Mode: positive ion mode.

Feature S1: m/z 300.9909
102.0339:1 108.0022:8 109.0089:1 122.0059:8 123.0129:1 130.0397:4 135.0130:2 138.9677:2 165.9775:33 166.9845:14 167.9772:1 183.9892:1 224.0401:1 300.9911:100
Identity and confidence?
Fragments: 165.9775 C7H4NS2+, 122.0059 C6H4NS+. C14H9N2S3+; most likely C14H8N2S3 as [M+H]+. No structure assigned. Likely class: Benzothiazoles. Confidence 1.00. Elutes at 9.9 min.
Possible structures for C14H8N2S3 [M+H]+ (probability): 2-(1,3-benzothiazol-2-ylsulfanyl)-1,3-benzothiazole, c1ccc2sc(Sc3nc4ccccc4s3)nc2c1 0.33; 2-[(2-cyanophenyl)trisulfanyl]benzonitrile, N#Cc1ccccc1SSSc1ccccc1C#N 0.06; not listed 0.61

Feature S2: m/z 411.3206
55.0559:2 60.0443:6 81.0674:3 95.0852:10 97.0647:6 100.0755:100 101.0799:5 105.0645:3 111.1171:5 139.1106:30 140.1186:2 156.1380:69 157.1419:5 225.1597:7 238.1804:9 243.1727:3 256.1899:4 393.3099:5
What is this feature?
Peaks explained: 156.1380 C9H18NO+, 139.1106 C9H15O+, 100.0755 C5H10NO+, 95.0852 C7H11+. Best ion formula, uncertain: C23H43N2O4+. Confidence 0.51. Elutes at 9.7 min.

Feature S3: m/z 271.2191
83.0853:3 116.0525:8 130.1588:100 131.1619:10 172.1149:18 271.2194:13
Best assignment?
Main product ions: 172.1149 C9H18NS+, 130.1588 C8H20N+, 116.0525 C5H10NS+. C15H31N2S+; most likely C15H30N2S as [M+H]+. No structure assigned. Likely class: Thioureas. Confidence 1.00. Elutes at 10.0 min.
Possible structures for C15H30N2S [M+H]+ (probability): 1,1-dibutyl-3-cyclohexylthiourea, CCCCN(CCCC)C(=S)NC1CCCCC1 0.36; 3-cyclohexyl-1,1-bis(2-methylpropyl)thiourea, CC(C)CN(CC(C)C)C(=S)NC1CCCCC1 0.15; not listed 0.49

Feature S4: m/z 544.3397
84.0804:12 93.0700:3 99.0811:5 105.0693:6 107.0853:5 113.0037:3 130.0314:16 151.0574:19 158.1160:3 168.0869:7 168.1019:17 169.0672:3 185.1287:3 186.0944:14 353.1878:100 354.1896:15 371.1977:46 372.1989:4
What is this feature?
Unassigned. Elutes at 9.6 min.

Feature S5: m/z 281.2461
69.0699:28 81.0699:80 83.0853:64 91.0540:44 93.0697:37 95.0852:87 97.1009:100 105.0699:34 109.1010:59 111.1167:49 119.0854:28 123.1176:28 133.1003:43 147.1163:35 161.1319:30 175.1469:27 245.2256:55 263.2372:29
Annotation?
Fragments: 245.2256 C18H29+, 109.1010 C8H13+, 97.1009 C7H13+, 95.0852 C7H11+, 83.0853 C6H11+, 81.0699 C6H9+. The ion is C18H33O2+. Confidence 1.00. Elutes at 9.7 min.

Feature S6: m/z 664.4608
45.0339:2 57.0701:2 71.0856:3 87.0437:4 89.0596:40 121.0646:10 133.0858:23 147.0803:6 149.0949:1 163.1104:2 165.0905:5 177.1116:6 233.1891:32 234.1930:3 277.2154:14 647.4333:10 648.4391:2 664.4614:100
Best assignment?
Assigned ions: 647.4333 C34H63O11+, 277.2154 C18H29O2+, 233.1891 C16H25O+, 133.0858 C6H13O3+, 121.0646 C8H9O+, 89.0596 C4H9O2+. C34H66NO11+; most likely C34H62O11 as [M+NH4]+. No structure assigned. Confidence 0.97. Elutes at 9.8 min.
Possible structures for C34H62O11 [M+NH4]+ (probability): Oxtoxynol-10, CC(C)(C)CC(C)(C)c1ccc(OCCOCCOCCOCCOCCOCCOCCOCCOCCOCCO)cc1 0.48; CCCCCCCCc1ccc(OCCOCCOCCOCCOCCOCCOCCOCCOCCOCCO)cc1 0.10; not listed 0.42

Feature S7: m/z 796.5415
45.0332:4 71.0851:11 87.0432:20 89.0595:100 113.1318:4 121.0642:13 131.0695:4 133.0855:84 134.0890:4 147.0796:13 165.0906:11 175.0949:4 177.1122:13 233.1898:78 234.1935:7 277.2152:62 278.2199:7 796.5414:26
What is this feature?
Assigned ions: 133.0855 C6H13O3+, 89.0595 C4H9O2+. C40H78NO14+; most likely C40H74O14 as [M+NH4]+. No structure assigned. Confidence 0.94. Elutes at 9.8 min.
Possible structures for C40H74O14 [M+NH4]+ (probability): Triton X-100.13, CC(C)(C)CC(C)(C)c1ccc(OCCOCCOCCOCCOCCOCCOCCOCCOCCOCCOCCOCCOCCO)cc1 0.48; CCCCCCCCc1ccc(OCCOCCOCCOCCOCCOCCOCCOCCOCCOCCOCCOCCOCCO)cc1 0.15; not listed 0.37

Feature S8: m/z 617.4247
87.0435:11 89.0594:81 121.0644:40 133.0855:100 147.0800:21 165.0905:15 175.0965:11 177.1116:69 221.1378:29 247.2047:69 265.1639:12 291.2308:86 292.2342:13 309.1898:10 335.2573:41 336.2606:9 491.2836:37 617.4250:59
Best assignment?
Assigned ions: 291.2308 C19H31O2+, 247.2047 C17H27O+, 177.1116 C8H17O4+, 133.0855 C6H13O3+. Tentative: Nonoxynol-9 (C33H60O10, [M+H]+), CCCCCCCCCc1ccc(OCCOCCOCCOCCOCCOCCOCCOCCOCCO)cc1, or a close isomer. Class: Benzenoids / Phenol ethers. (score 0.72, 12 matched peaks). Elutes at 10.2 min.

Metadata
Sample origin: Streptomyces coelicolor
Instrument: ESI-qQTOF Impact II
Preparation in this study: Ethyl acetate extraction of 100 ml cultures, resuspended in DMSO; UPLC BEH C18 with water/acetonitrile gradient, Bruker Impact II qTOF, positive mode, data-dependent MS/MS.
Genotype: heterologous expression of epn/tmc cluster
Extract: ethyl acetate crude extract
Strain: M1146-epn/tmc
Medium: A1 medium
Method: positive mode LC-MS/MS
Dataset: Streptomyces sp. BRA-346 HeterologousExpression
